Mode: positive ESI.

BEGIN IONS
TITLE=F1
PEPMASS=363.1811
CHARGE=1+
363.1796 100 precursor
285.1487 66 C18H21O3+ (C2H6O3 lost)
345.1697 50 C20H25O5+ (H2O lost)
257.1536 43 C17H21O2+ (C3H6O4 lost)
303.1591 43 C18H23O4+ (C2H4O2 lost)
331.1542 41 C19H23O5+ (CH4O lost)
225.1278 38 C16H17O+ (C4H10O5 lost)
243.1380 38 C16H19O2+ (C4H8O4 lost)
271.1332 35 C17H19O3+ (C3H8O3 lost)
317.1747 33 C19H25O4+ (CH2O2 lost)
313.1436 31 C19H21O4+ (CH6O2 lost)
267.1381 30 C18H19O2+ (C2H8O4 lost)
197.1325 29 C15H17+ (C5H10O6 lost)
239.1434 28 C17H19O+ (C3H8O5 lost)
157.1014 27 C12H13+
183.1164 26 C14H15+ (C6H12O6 lost)
229.1221 26 C15H17O2+ (C5H10O4 lost)
119.0855 26 C9H11+
END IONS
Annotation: Composition C20H27O6+; not identified further. Estimated probability 1.00. RT 317 s.

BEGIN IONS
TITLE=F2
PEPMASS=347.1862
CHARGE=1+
347.1854 100 precursor
329.1748 54 C20H25O4+ (H2O lost)
269.1538 41 C18H21O2+ (C2H6O3 lost)
287.1643 35 C18H23O3+ (C2H4O2 lost)
301.1801 34 C19H25O3+ (CH2O2 lost)
227.1069 30 C15H15O2+ (C5H12O3 lost)
157.1011 30 C12H13+ (C8H14O5 lost)
283.1693 30 C19H23O2+ (CH2O2 + H2O lost)
171.1170 29 C13H15+ (C7H12O5 lost)
241.1227 27 C16H17O2+ (C4H10O3 lost)
255.1377 27 C17H19O2+ (C3H8O3 lost)
227.1429 27 C16H19O+ (C4H8O4 lost)
287.1287 25 C17H19O4+ (C3H8O lost)
213.1275 25 C15H17O+ (C5H10O4 lost)
107.0854 25 C8H11+
315.1594 24 C19H23O4+ (CH4O lost)
241.1588 24 C17H21O+ (C3H6O4 lost)
199.1113 23 C14H15O+ (C6H12O4 lost)
END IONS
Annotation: Composition C20H27O5+; not identified further. Estimated probability 1.00. RT 319 s.

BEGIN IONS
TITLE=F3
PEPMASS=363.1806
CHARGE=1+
363.1798 100 precursor
345.1696 64 C20H25O5+ (H2O lost)
285.1486 52 C18H21O3+ (C2H6O3 lost)
299.1640 45 C19H23O3+ (CH2O2 + H2O lost)
243.1381 41 C16H19O2+ (C4H8O4 lost)
317.1747 38 C19H25O4+ (CH2O2 lost)
303.1594 35 C18H23O4+ (C2H4O2 lost)
225.1277 35 C16H17O+ (C4H10O5 lost)
239.1435 33 C17H19O+ (C3H8O5 lost)
257.1532 32 C17H21O2+ (C3H6O4 lost)
331.1542 32 C19H23O5+ (CH4O lost)
183.1166 31 C14H15+ (C6H12O6 lost)
157.1010 31 C12H13+
313.1436 30 C19H21O4+ (CH6O2 lost)
271.1331 30 C17H19O3+ (C3H8O3 lost)
267.1379 30 C18H19O2+ (C2H8O4 lost)
229.1228 29 C15H17O2+ (C5H10O4 lost)
197.1324 29 C15H17+ (C5H10O6 lost)
END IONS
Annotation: Composition C20H27O6+; not identified further. Estimated probability 1.00. RT 303 s.

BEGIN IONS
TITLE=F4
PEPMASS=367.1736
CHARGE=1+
367.1736 100 precursor
289.1435 61 C17H21O4+ (C2H6O3 lost)
229.1225 54 C15H17O2+ (C4H10O5 lost)
349.1647 51 C19H25O6+ (H2O lost)
215.1073 47 C14H15O2+ (C5H12O5 lost)
257.1173 46 C16H17O3+ (C3H10O4 lost)
187.1117 45 C13H15O+ (C6H12O6 lost)
243.1383 45 C16H19O2+ (C3H8O5 lost)
271.1330 42 C17H19O3+ (C2H8O4 lost)
317.1384 41 C18H21O5+ (CH6O2 lost)
275.1280 41 C16H19O4+ (C3H8O3 lost)
173.0963 40 C12H13O+ (C7H14O6 lost)
307.1547 39 C17H23O5+ (C2H4O2 lost)
335.1491 38 C18H23O6+ (CH4O lost)
247.1331 38 C15H19O3+ (C4H8O4 lost)
201.1278 36 C14H17O+ (C5H10O6 lost)
303.1591 35 C18H23O4+ (CH2O2 + H2O lost)
321.1704 33 C18H25O5+ (CH2O2 lost)
END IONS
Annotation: Composition C19H27O7+; not identified further. Estimated probability 1.00. RT 302 s.

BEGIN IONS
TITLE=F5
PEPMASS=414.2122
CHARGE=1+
379.1752 100 C20H27O7+ (H2O + NH3 lost)
365.1595 93 C19H25O7+ (CH7NO lost)
319.1535 85 C18H23O5+ (C2H9NO3 lost)
287.1279 77 C17H19O4+ (C3H13NO4 lost)
347.1490 66 C19H23O6+ (CH9NO2 lost)
301.1436 61 C18H21O4+ (C2H11NO4 lost)
259.1330 52
305.1381 49 C17H21O5+ (C3H11NO3 lost)
351.1798 48 C19H27O6+ (CH5NO2 lost)
397.1891 46
337.1649 45 C18H25O6+ (C2H7NO2 lost)
273.1485 43 C17H21O3+ (C3H11NO5 lost)
373.1641 43
333.1331 41 C18H21O6+ (C2H11NO2 lost)
277.1440 41 C16H21O4+ (C4H11NO4 lost)
245.1167 36
333.1700 34 C19H25O5+ (CH7NO3 lost)
291.1590 34 C17H23O4+ (C3H9NO4 lost)
END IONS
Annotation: Likely formula C20H28O8 ([M+NH4]+, ion C20H32NO8+). Estimated probability 0.98. RT 307 s.

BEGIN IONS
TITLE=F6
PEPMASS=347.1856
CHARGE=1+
347.1858 100 precursor
329.1746 57 C20H25O4+ (H2O lost)
301.1798 40 C19H25O3+ (CH2O2 lost)
269.1540 40 C18H21O2+ (C2H6O3 lost)
287.1642 33 C18H23O3+ (C2H4O2 lost)
241.1226 32 C16H17O2+ (C4H10O3 lost)
171.1171 31 C13H15+ (C7H12O5 lost)
283.1696 31 C19H23O2+ (CH2O2 + H2O lost)
227.1432 30 C16H19O+ (C4H8O4 lost)
227.1075 29 C15H15O2+ (C5H12O3 lost)
255.1385 25 C17H19O2+ (C3H8O3 lost)
287.1285 25 C17H19O4+ (C3H8O lost)
157.1008 25 C12H13+ (C8H14O5 lost)
213.1274 22 C15H17O+ (C5H10O4 lost)
311.1644 22 C20H23O3+ (2 H2O lost)
269.1184 21 C17H17O3+ (C3H10O2 lost)
199.1116 21 C14H15O+ (C6H12O4 lost)
209.1328 20 C16H17+ (C4H10O5 lost)
END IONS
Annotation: Composition C20H27O5+; not identified further. Estimated probability 1.00. RT 313 s.

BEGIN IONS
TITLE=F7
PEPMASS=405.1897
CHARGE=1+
405.1899 100 precursor
327.1589 22 C20H23O4+ (C2H6O3 lost)
387.1755 19
373.1651 19 C21H25O6+ (CH4O lost)
267.1379 16 C18H19O2+ (C4H10O5 lost)
313.1435 16 C19H21O4+ (C3H8O3 lost)
285.1490 16 C18H21O3+ (C4H8O4 lost)
345.1697 15 C20H25O5+ (C2H4O2 lost)
257.1541 14 C17H21O2+ (C5H8O5 lost)
239.1435 14 C17H19O+ (C5H10O6 lost)
299.1640 13 C19H23O3+ (C3H6O4 lost)
119.0857 13 C9H11+
157.1006 13 C12H13+
309.1490 13 C20H21O3+ (C2H8O4 lost)
281.1535 12 C19H21O2+ (C3H8O5 lost)
225.1279 12 C16H17O+ (C6H12O6 lost)
109.0648 12 C7H9O+
355.1539 12 C21H23O5+ (CH6O2 lost)
END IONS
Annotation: Composition C22H29O7+; not identified further. Estimated probability 1.00. RT 318 s.

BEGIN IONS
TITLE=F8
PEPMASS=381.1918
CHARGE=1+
303.1591 100 C18H23O4+ (C2H6O3 lost)
243.1378 88 C16H19O2+ (C4H10O5 lost)
271.1330 82 C17H19O3+ (C3H10O4 lost)
331.1542 81 C19H23O5+ (CH6O2 lost)
229.1221 79 C15H17O2+ (C5H12O5 lost)
363.1822 75
285.1485 72 C18H21O3+ (C2H8O4 lost)
187.1115 70 C13H15O+ (C7H14O6 lost)
257.1538 69 C17H21O2+ (C3H8O5 lost)
215.1070 68 C14H15O2+ (C6H14O5 lost)
243.1013 62
289.1440 61 C17H21O4+ (C3H8O3 lost)
201.1276 61 C14H17O+ (C6H12O6 lost)
381.1917 59 precursor
133.1012 59 C10H13+
201.0906 56 C13H13O2+ (C7H16O5 lost)
157.1013 54 C12H13+
321.1701 53 C18H25O5+ (C2H4O2 lost)
END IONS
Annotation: Likely formula C20H28O7 ([M+H]+, ion C20H29O7+). Estimated probability 0.91. RT 306 s.

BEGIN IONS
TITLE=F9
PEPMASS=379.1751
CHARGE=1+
379.1741 100 precursor
301.1433 46 C18H21O4+ (C2H6O3 lost)
361.1644 37 C20H25O6+ (H2O lost)
241.1227 35 C16H17O2+ (C4H10O5 lost)
319.1537 31 C18H23O5+ (C2H4O2 lost)
287.1279 31 C17H19O4+ (C3H8O3 lost)
259.1332 30 C16H19O3+ (C4H8O4 lost)
283.1329 29 C18H19O3+ (C2H8O4 lost)
227.1066 28 C15H15O2+ (C5H12O5 lost)
213.1270 27 C15H17O+ (C5H10O6 lost)
199.1117 26 C14H15O+ (C6H12O6 lost)
255.1381 26 C17H19O2+ (C3H8O5 lost)
329.1383 26 C19H21O5+ (CH6O2 lost)
273.1486 26 C17H21O3+ (C3H6O4 lost)
287.1644 26 C18H23O3+ (C2H4O4 lost)
171.1168 24 C13H15+
347.1487 24 C19H23O6+ (CH4O lost)
269.1521 21
END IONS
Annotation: Composition C20H27O7+; not identified further. Estimated probability 1.00. RT 307 s.

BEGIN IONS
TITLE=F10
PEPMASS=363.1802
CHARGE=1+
363.1793 100 precursor
285.1486 59 C18H21O3+ (C2H6O3 lost)
257.1538 42 C17H21O2+ (C3H6O4 lost)
303.1592 41 C18H23O4+ (C2H4O2 lost)
225.1276 41 C16H17O+ (C4H10O5 lost)
345.1694 41 C20H25O5+ (H2O lost)
271.1331 38 C17H19O3+ (C3H8O3 lost)
243.1382 38 C16H19O2+ (C4H8O4 lost)
331.1538 36 C19H23O5+ (CH4O lost)
313.1434 34 C19H21O4+ (CH6O2 lost)
229.1226 33 C15H17O2+ (C5H10O4 lost)
317.1746 32 C19H25O4+ (CH2O2 lost)
171.1170 30 C13H15+ (C7H12O6 lost)
159.1167 29 C12H15+
173.0962 29 C12H13O+ (C8H14O5 lost)
267.1380 28 C18H19O2+ (C2H8O4 lost)
145.1014 28 C11H13+
271.1693 27 C18H23O2+ (C2H4O4 lost)
END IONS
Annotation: Composition C20H27O6+; not identified further. Estimated probability 1.00. RT 324 s.

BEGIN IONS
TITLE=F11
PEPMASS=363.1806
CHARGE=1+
363.1797 100 precursor
285.1485 50 C18H21O3+ (C2H6O3 lost)
345.1697 49 C20H25O5+ (H2O lost)
299.1641 48 C19H23O3+ (CH2O2 + H2O lost)
317.1748 42 C19H25O4+ (CH2O2 lost)
257.1539 39 C17H21O2+ (C3H6O4 lost)
303.1591 39 C18H23O4+ (C2H4O2 lost)
197.1326 35 C15H17+ (C5H10O6 lost)
331.1547 35 C19H23O5+ (CH4O lost)
243.1383 34 C16H19O2+ (C4H8O4 lost)
267.1380 34 C18H19O2+ (C2H8O4 lost)
271.1331 32 C17H19O3+ (C3H8O3 lost)
225.1278 31 C16H17O+ (C4H10O5 lost)
239.1429 30 C17H19O+ (C3H8O5 lost)
271.1692 30 C18H23O2+ (C2H4O4 lost)
313.1437 29 C19H21O4+ (CH6O2 lost)
157.1012 27 C12H13+
229.1229 27 C15H17O2+ (C5H10O4 lost)
END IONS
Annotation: Composition C20H27O6+; not identified further. Estimated probability 1.00. RT 311 s.

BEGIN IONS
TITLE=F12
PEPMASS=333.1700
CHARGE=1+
333.1695 100 precursor
315.1591 62 C19H23O4+ (H2O lost)
287.1644 47 C18H23O3+ (CH2O2 lost)
273.1493 42 C17H21O3+ (C2H4O2 lost)
227.1432 40 C16H19O+ (C3H6O4 lost)
255.1379 38 C17H19O2+ (C2H6O3 lost)
269.1539 37 C18H21O2+ (CH2O2 + H2O lost)
157.1012 36 C12H13+ (C7H12O5 lost)
171.1168 34 C13H15+ (C6H10O5 lost)
199.1120 33 C14H15O+ (C5H10O4 lost)
213.1277 33 C15H17O+ (C4H8O4 lost)
185.1326 31 C14H17+ (C5H8O5 lost)
227.1075 30 C15H15O2+ (C4H10O3 lost)
173.0961 29 C12H13O+ (C7H12O4 lost)
301.1438 28 C18H21O4+ (CH4O lost)
297.1489 25 C19H21O3+ (2 H2O lost)
273.1129 25 C16H17O4+ (C3H8O lost)
241.1218 24 C16H17O2+ (C3H8O3 lost)
END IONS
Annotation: Composition C19H25O5+; not identified further. Estimated probability 1.00. RT 303 s.

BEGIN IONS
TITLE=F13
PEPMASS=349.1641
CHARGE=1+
349.1631 100 precursor
271.1331 52 C17H19O3+ (C2H6O3 lost)
243.1382 47 C16H19O2+ (C3H6O4 lost)
331.1540 40 C19H23O5+ (H2O lost)
229.1223 40 C15H17O2+ (C4H8O4 lost)
331.1910 39
289.1433 37 C17H21O4+ (C2H4O2 lost)
303.1591 34 C18H23O4+ (CH2O2 lost)
197.1323 31 C15H17+ (C4H8O6 lost)
257.1172 31 C16H17O3+ (C3H8O3 lost)
285.1486 30 C18H21O3+ (CH2O2 + H2O lost)
215.1070 30 C14H15O2+ (C5H10O4 lost)
257.1536 30 C17H21O2+ (C2H4O4 lost)
211.1127 29 C15H15O+ (C4H10O5 lost)
171.1167 28 C13H15+ (C6H10O6 lost)
271.1690 28 C18H23O2+ (CH2O4 lost)
313.1800 28
187.1117 28 C13H15O+ (C6H10O5 lost)
END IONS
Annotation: Composition C19H25O6+; not identified further. Estimated probability 1.00. RT 310 s.

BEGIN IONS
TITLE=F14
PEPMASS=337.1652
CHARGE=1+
337.1637 100 precursor
259.1332 73 C16H19O3+ (C2H6O3 lost)
217.1223 70 C14H17O2+ (C4H8O4 lost)
231.1380 64 C15H19O2+ (C3H6O4 lost)
245.1172 62 C15H17O3+ (C3H8O3 lost)
199.1119 61 C14H15O+ (C4H10O5 lost)
277.1437 55 C16H21O4+ (C2H4O2 lost)
203.1073 50 C13H15O2+ (C5H10O4 lost)
305.1386 49 C17H21O5+ (CH4O lost)
157.1013 47 C12H13+ (C6H12O6 lost)
171.1168 46 C13H15+ (C5H10O6 lost)
227.1068 43 C15H15O2+ (C3H10O4 lost)
319.1543 42 C18H23O5+ (H2O lost)
287.1279 40 C17H19O4+ (CH6O2 lost)
185.1325 39 C14H17+ (C4H8O6 lost)
319.1909 37
119.0855 37 C9H11+
145.1012 37 C11H13+ (C7H12O6 lost)
END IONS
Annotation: Composition C18H25O6+; not identified further. Estimated probability 1.00. RT 319 s.

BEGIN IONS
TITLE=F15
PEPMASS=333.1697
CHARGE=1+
333.1696 100 precursor
315.1591 56 C19H23O4+ (H2O lost)
273.1490 43 C17H21O3+ (C2H4O2 lost)
255.1379 43 C17H19O2+ (C2H6O3 lost)
287.1644 41 C18H23O3+ (CH2O2 lost)
227.1430 35 C16H19O+ (C3H6O4 lost)
315.1957 34
213.1279 34 C15H17O+ (C4H8O4 lost)
171.1167 34 C13H15+ (C6H10O5 lost)
157.1014 33 C12H13+ (C7H12O5 lost)
199.1117 33 C14H15O+ (C5H10O4 lost)
301.1440 32 C18H21O4+ (CH4O lost)
227.1075 26 C15H15O2+ (C4H10O3 lost)
145.1009 25 C11H13+ (C8H12O5 lost)
259.1329 24 C16H19O3+ (C3H6O2 lost)
185.1326 24 C14H17+ (C5H8O5 lost)
159.1168 24 C12H15+ (C7H10O5 lost)
241.1224 24 C16H17O2+ (C3H8O3 lost)
END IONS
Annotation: Composition C19H25O5+; not identified further. Estimated probability 1.00. RT 319 s.

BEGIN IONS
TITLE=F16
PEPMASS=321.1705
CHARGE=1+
321.1698 100 precursor
107.0856 98 C8H11+
303.1591 66 C18H23O4+ (H2O lost)
243.1384 54 C16H19O2+ (C2H6O3 lost)
261.1489 54 C16H21O3+ (C2H4O2 lost)
201.1270 41 C14H17O+ (C4H8O4 lost)
215.1431 41 C15H19O+ (C3H6O4 lost)
159.1166 39 C12H15+ (C6H10O5 lost)
187.1116 38 C13H15O+ (C5H10O4 lost)
275.1645 38 C17H23O3+ (CH2O2 lost)
201.0912 35 C13H13O2+ (C5H12O3 lost)
257.1538 35 C17H21O2+ (CH2O2 + H2O lost)
173.0961 35 C12H13O+ (C6H12O4 lost)
229.1225 34 C15H17O2+ (C3H8O3 lost)
173.1327 33 C13H17+ (C5H8O5 lost)
285.1486 32 C18H21O3+ (2 H2O lost)
145.1012 32 C11H13+ (C7H12O5 lost)
271.1332 31 C17H19O3+ (CH6O2 lost)
END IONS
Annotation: Composition C18H25O5+; not identified further. Estimated probability 1.00. RT 320 s.

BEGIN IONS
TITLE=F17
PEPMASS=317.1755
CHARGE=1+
317.1747 100 precursor
271.1694 37 C18H23O2+ (CH2O2 lost)
299.1643 36 C19H23O3+ (H2O lost)
257.1547 29 C17H21O2+ (C2H4O2 lost)
257.1172 26 C16H17O3+ (C3H8O lost)
119.0857 24 C9H11+ (C10H14O4 lost)
211.1481 23 C16H19+ (C3H6O4 lost)
197.0962 21 C14H13O+ (C5H12O3 lost)
211.1124 21 C15H15O+ (C4H10O3 lost)
171.1167 21 C13H15+ (C6H10O4 lost)
239.1437 21 C17H19O+ (C2H6O3 lost)
157.1009 21 C12H13+ (C7H12O4 lost)
243.1393 20
197.1325 20 C15H17+ (C4H8O4 lost)
285.1487 19 C18H21O3+ (CH4O lost)
173.0965 18 C12H13O+ (C7H12O3 lost)
229.1229 18 C15H17O2+ (C4H8O2 lost)
145.1012 18 C11H13+ (C8H12O4 lost)
END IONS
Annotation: Composition C19H25O4+; not identified further. Estimated probability 1.00. RT 322 s.

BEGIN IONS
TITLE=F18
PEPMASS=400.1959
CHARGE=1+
305.1385 100 C17H21O5+ (C2H9NO3 lost)
351.1437 94 C18H23O7+ (CH7NO lost)
273.1122 77 C16H17O4+ (C3H13NO4 lost)
365.1570 75
291.1226 72 C16H19O5+ (C3H11NO3 lost)
323.1486 66 C17H23O6+ (C2H7NO2 lost)
333.1324 65 C18H21O6+ (CH9NO2 lost)
333.1693 61
245.1173 58
337.1642 57 C18H25O6+ (CH5NO2 lost)
383.1688 56 C19H27O8+ (NH3 lost)
287.1276 50 C17H19O4+ (C2H11NO4 lost)
227.1069 47
365.1971 46
263.1277 46 C15H19O4+ (C4H11NO4 lost)
259.1341 45
231.1022 43
277.1439 41 C16H21O4+ (C3H9NO4 lost)
END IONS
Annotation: Likely formula C19H26O8 ([M+NH4]+, ion C19H30NO8+). Estimated probability 0.98. RT 305 s.

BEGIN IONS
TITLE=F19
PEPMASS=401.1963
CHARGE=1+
401.1957 100 precursor
323.1639 14 C21H23O3+ (C2H6O3 lost)
383.1812 13
119.0854 13 C9H11+
145.1016 11 C11H13+
105.0700 11 C8H9+
133.1016 11 C10H13+
159.0807 11 C11H11O+
369.1696 11 C22H25O5+ (CH4O lost)
135.0809 10 C9H11O+
175.1119 10 C12H15O+
107.0858 10 C8H11+
341.1745 10 C21H25O4+ (C2H4O2 lost)
355.1905 10 C22H27O4+ (CH2O2 lost)
95.0857 10 C7H11+
201.0910 10 C13H13O2+
159.1172 10 C12H15+
281.1529 10 C19H21O2+ (C4H8O4 lost)
END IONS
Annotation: Composition C23H29O6+; not identified further. Estimated probability 0.99. RT 322 s.
Ranked candidates for C23H28O6 [M+H]+: 4% COC(=O)CC1C2(C)C3=C(C)CCC3OC2C2OC(=O)C3(C)C=CC(=O)C1(C)C23; 4% COC(=O)C1C=C2CC(=O)CCC2(C)C2=CCC3(C)C(CCC34OCC(=O)O4)C21; 4% COC(=O)C1CC2=CC(=O)CCC2(C)C23OC2CC2C(CCC24CCC(=O)O4)C13; 88% something else

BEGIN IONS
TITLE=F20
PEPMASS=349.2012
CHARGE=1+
349.2012 100 precursor
331.1907 74 C20H27O4+ (H2O lost)
285.1852 58 C19H25O2+ (CH2O2 + H2O lost)
257.1541 54 C17H21O2+ (C3H8O3 lost)
229.1222 47 C15H17O2+ (C5H12O3 lost)
313.1800 46 C20H25O3+ (2 H2O lost)
271.1693 44 C18H23O2+ (C2H6O3 lost)
271.1333 41 C17H19O3+ (C3H10O2 lost)
243.1382 38 C16H19O2+ (C4H10O3 lost)
145.1012 36 C11H13+
197.1326 35 C15H17+ (C5H12O5 lost)
303.1960 35 C19H27O3+ (CH2O2 lost)
289.1439 35 C17H21O4+ (C3H8O lost)
171.1170 33 C13H15+ (C7H14O5 lost)
173.0962 33 C12H13O+ (C8H16O4 lost)
159.1170 32 C12H15+ (C8H14O5 lost)
219.1016 32 C13H15O3+ (C7H14O2 lost)
183.1170 32 C14H15+ (C6H14O5 lost)
END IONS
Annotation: Composition C20H29O5+; not identified further. Estimated probability 1.00. RT 324 s.

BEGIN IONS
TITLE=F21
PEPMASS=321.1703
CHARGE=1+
321.1696 100 precursor
303.1589 67 C18H23O4+ (H2O lost)
243.1380 48 C16H19O2+ (C2H6O3 lost)
275.1642 45 C17H23O3+ (CH2O2 lost)
173.0963 39 C12H13O+ (C6H12O4 lost)
257.1537 38 C17H21O2+ (CH2O2 + H2O lost)
261.1488 38 C16H21O3+ (C2H4O2 lost)
215.1430 37 C15H19O+ (C3H6O4 lost)
247.0960 35 C14H15O4+ (C4H10O lost)
229.1226 34 C15H17O2+ (C3H8O3 lost)
159.1169 34 C12H15+ (C6H10O5 lost)
187.1119 33 C13H15O+ (C5H10O4 lost)
215.1070 33 C14H15O2+ (C4H10O3 lost)
173.1326 31 C13H17+ (C5H8O5 lost)
201.0907 31 C13H13O2+ (C5H12O3 lost)
201.1275 30 C14H17O+ (C4H8O4 lost)
289.1435 29 C17H21O4+ (CH4O lost)
261.1119 28 C15H17O4+ (C3H8O lost)
END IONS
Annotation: Composition C18H25O5+; not identified further. Estimated probability 1.00. RT 309 s.

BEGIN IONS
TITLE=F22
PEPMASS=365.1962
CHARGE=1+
287.1642 100 C18H23O3+ (C2H6O3 lost)
347.1853 76 C20H27O5+ (H2O lost)
365.1967 73 precursor
315.1591 72 C19H23O4+ (CH6O2 lost)
157.1013 71 C12H13+
269.1538 71 C18H21O2+ (C2H8O4 lost)
333.1700 62 C19H25O5+ (CH4O lost)
171.1166 62 C13H15+ (C7H14O6 lost)
227.1071 60
227.1430 59 C16H19O+ (C4H10O5 lost)
199.1117 59 C14H15O+ (C6H14O5 lost)
273.1487 57 C17H21O3+ (C3H8O3 lost)
217.1220 54 C14H17O2+ (C6H12O4 lost)
213.1271 54 C15H17O+ (C5H12O5 lost)
259.1330 52 C16H19O3+ (C4H10O3 lost)
245.1171 51 C15H17O3+ (C5H12O3 lost)
305.1749 51 C18H25O4+ (C2H4O2 lost)
159.1169 50 C12H15+
END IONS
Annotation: Composition C20H29O6+; not identified further. Estimated probability 1.00. RT 323 s.

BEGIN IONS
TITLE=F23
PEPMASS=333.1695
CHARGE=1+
333.1693 100 precursor
315.1591 46 C19H23O4+ (H2O lost)
213.1274 38 C15H17O+ (C4H8O4 lost)
273.1486 38 C17H21O3+ (C2H4O2 lost)
287.1642 37 C18H23O3+ (CH2O2 lost)
255.1384 36 C17H19O2+ (C2H6O3 lost)
227.1430 31 C16H19O+ (C3H6O4 lost)
185.1326 31 C14H17+ (C5H8O5 lost)
157.1011 30 C12H13+ (C7H12O5 lost)
269.1538 27 C18H21O2+ (CH2O2 + H2O lost)
171.1168 27 C13H15+ (C6H10O5 lost)
199.1118 25 C14H15O+ (C5H10O4 lost)
301.1443 24 C18H21O4+ (CH4O lost)
241.1225 22 C16H17O2+ (C3H8O3 lost)
119.0855 21 C9H11+
315.1957 20
133.1012 20 C10H13+
245.1530 20 C16H21O2+ (C3H4O3 lost)
END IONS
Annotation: Composition C19H25O5+; not identified further. Estimated probability 1.00. RT 312 s.

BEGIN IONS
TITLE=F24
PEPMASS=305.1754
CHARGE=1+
305.1745 100 precursor
287.1641 76 C18H23O3+ (H2O lost)
245.1171 46 C15H17O3+ (C3H8O lost)
259.1696 41 C17H23O2+ (CH2O2 lost)
157.1014 39 C12H13+ (C6H12O4 lost)
245.1536 38 C16H21O2+ (C2H4O2 lost)
199.1121 34 C14H15O+ (C4H10O3 lost)
171.1168 34 C13H15+ (C5H10O4 lost)
159.1170 33 C12H15+ (C6H10O4 lost)
227.1431 33 C16H19O+ (C2H6O3 lost)
185.1325 31 C14H17+ (C4H8O4 lost)
119.0854 31 C9H11+ (C9H14O4 lost)
185.0963 29 C13H13O+ (C5H12O3 lost)
227.1076 29 C15H15O2+ (C3H10O2 lost)
199.1480 28 C15H19+ (C3H6O4 lost)
187.1117 27 C13H15O+ (C5H10O3 lost)
129.0184 27 C5H5O4+ (C13H20 lost)
217.1228 26 C14H17O2+ (C4H8O2 lost)
END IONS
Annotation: Composition C18H25O4+; not identified further. Estimated probability 1.00. RT 319 s.

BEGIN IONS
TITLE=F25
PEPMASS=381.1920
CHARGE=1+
303.1590 100 C18H23O4+ (C2H6O3 lost)
285.1487 92 C18H21O3+ (C2H8O4 lost)
243.1378 81 C16H19O2+ (C4H10O5 lost)
271.1331 72 C17H19O3+ (C3H10O4 lost)
331.1541 72 C19H23O5+ (CH6O2 lost)
215.1073 71 C14H15O2+ (C6H14O5 lost)
173.0963 67 C12H13O+
289.1433 64 C17H21O4+ (C3H8O3 lost)
363.1806 61 C20H27O6+ (H2O lost)
349.1644 60 C19H25O6+ (CH4O lost)
229.1228 60 C15H17O2+ (C5H12O5 lost)
257.1534 57 C17H21O2+ (C3H8O5 lost)
119.0854 57 C9H11+
381.1918 56 precursor
317.1753 54 C19H25O4+ (CH2O2 + H2O lost)
243.1022 53
133.1009 52 C10H13+
257.1177 51
END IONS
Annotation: Likely formula C20H28O7 ([M+H]+, ion C20H29O7+). Estimated probability 0.95. RT 309 s.

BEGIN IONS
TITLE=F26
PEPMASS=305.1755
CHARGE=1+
305.1746 100 precursor
287.1641 70 C18H23O3+ (H2O lost)
245.1171 51 C15H17O3+ (C3H8O lost)
259.1693 45 C17H23O2+ (CH2O2 lost)
245.1533 44 C16H21O2+ (C2H4O2 lost)
157.1013 41 C12H13+ (C6H12O4 lost)
199.1120 39 C14H15O+ (C4H10O3 lost)
171.1165 38 C13H15+ (C5H10O4 lost)
185.0961 36 C13H13O+ (C5H12O3 lost)
227.1068 33 C15H15O2+ (C3H10O2 lost)
217.1225 33 C14H17O2+ (C4H8O2 lost)
199.1480 32 C15H19+ (C3H6O4 lost)
185.1327 32 C14H17+ (C4H8O4 lost)
231.1378 31 C15H19O2+ (C3H6O2 lost)
145.1012 28 C11H13+ (C7H12O4 lost)
231.1020 28 C14H15O3+ (C4H10O lost)
287.1281 28
273.1133 27
END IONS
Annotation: Composition C18H25O4+; not identified further. Estimated probability 1.00. RT 313 s.

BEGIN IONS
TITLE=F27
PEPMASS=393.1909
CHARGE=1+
393.1913 100 precursor
315.1591 65 C19H23O4+ (C2H6O3 lost)
255.1382 51 C17H19O2+ (C4H10O5 lost)
361.1652 51 C20H25O6+ (CH4O lost)
375.1804 47 C21H27O6+ (H2O lost)
343.1541 46 C20H23O5+ (CH6O2 lost)
269.1537 44 C18H21O2+ (C3H8O5 lost)
297.1487 43 C19H21O3+ (C2H8O4 lost)
329.1746 40 C20H25O4+ (CH2O2 + H2O lost)
241.1225 39 C16H17O2+ (C5H12O5 lost)
283.1330 37 C18H19O3+ (C3H10O4 lost)
157.1010 37 C12H13+
227.1075 35 C15H15O2+ (C6H14O5 lost)
199.1118 33 C14H15O+ (C7H14O6 lost)
301.1433 32 C18H21O4+ (C3H8O3 lost)
273.1485 32 C17H21O3+ (C4H8O4 lost)
287.1638 31 C18H23O3+ (C3H6O4 lost)
171.1171 31 C13H15+
END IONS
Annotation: Likely formula C21H28O7 ([M+H]+, ion C21H29O7+). Estimated probability 0.89. RT 309 s.

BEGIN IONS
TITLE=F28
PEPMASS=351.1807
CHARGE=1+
273.1486 100 C17H21O3+ (C2H6O3 lost)
351.1798 79 precursor
259.1331 77 C16H19O3+ (C3H8O3 lost)
301.1436 63 C18H21O4+ (CH6O2 lost)
255.1383 60 C17H19O2+ (C2H8O4 lost)
231.1380 58 C15H19O2+ (C4H8O4 lost)
333.1699 57 C19H25O5+ (H2O lost)
245.1542 55 C16H21O2+ (C3H6O4 lost)
95.0855 55 C7H11+
213.1275 51 C15H17O+ (C4H10O5 lost)
159.1168 50 C12H15+ (C7H12O6 lost)
319.1544 49 C18H23O5+ (CH4O lost)
171.1167 48 C13H15+ (C6H12O6 lost)
315.1957 47
291.1595 46 C17H23O4+ (C2H4O2 lost)
199.1116 43 C14H15O+ (C5H12O5 lost)
287.2007 42
241.1227 42 C16H17O2+ (C3H10O4 lost)
END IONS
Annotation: Composition C19H27O6+; not identified further. Estimated probability 1.00. RT 323 s.

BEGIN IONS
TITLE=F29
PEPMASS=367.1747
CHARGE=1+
367.1752 100 precursor
229.1226 33 C15H17O2+ (C4H10O5 lost)
215.1072 30 C14H15O2+ (C5H12O5 lost)
289.1450 29
187.1114 26 C13H15O+ (C6H12O6 lost)
335.1506 26
275.1295 25
247.1325 23 C15H19O3+ (C4H8O4 lost)
307.1560 22
173.0961 21 C12H13O+ (C7H14O6 lost)
201.0913 21 C13H13O2+ (C6H14O5 lost)
243.1011 21
257.1187 21
211.1122 20
201.1275 20 C14H17O+ (C5H10O6 lost)
159.1168 19 C12H15+
205.1224 19 C13H17O2+ (C6H10O5 lost)
145.1011 19 C11H13+
END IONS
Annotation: Composition C19H27O7+; not identified further. Estimated probability 1.00. RT 322 s.

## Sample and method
Source given for the study: environmental samples
MS platform: Q Exactive
Preparation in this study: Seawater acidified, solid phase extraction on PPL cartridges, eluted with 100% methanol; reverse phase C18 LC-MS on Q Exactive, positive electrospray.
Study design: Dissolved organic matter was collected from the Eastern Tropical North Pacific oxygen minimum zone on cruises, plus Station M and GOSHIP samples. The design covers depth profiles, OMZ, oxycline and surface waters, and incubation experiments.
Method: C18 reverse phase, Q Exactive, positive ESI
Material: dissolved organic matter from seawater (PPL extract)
Extract: solid phase extraction (PPL), methanol
Study: Lab ETNP 2017 and 2018
Tags: DOM, marine metabolomes
Accession: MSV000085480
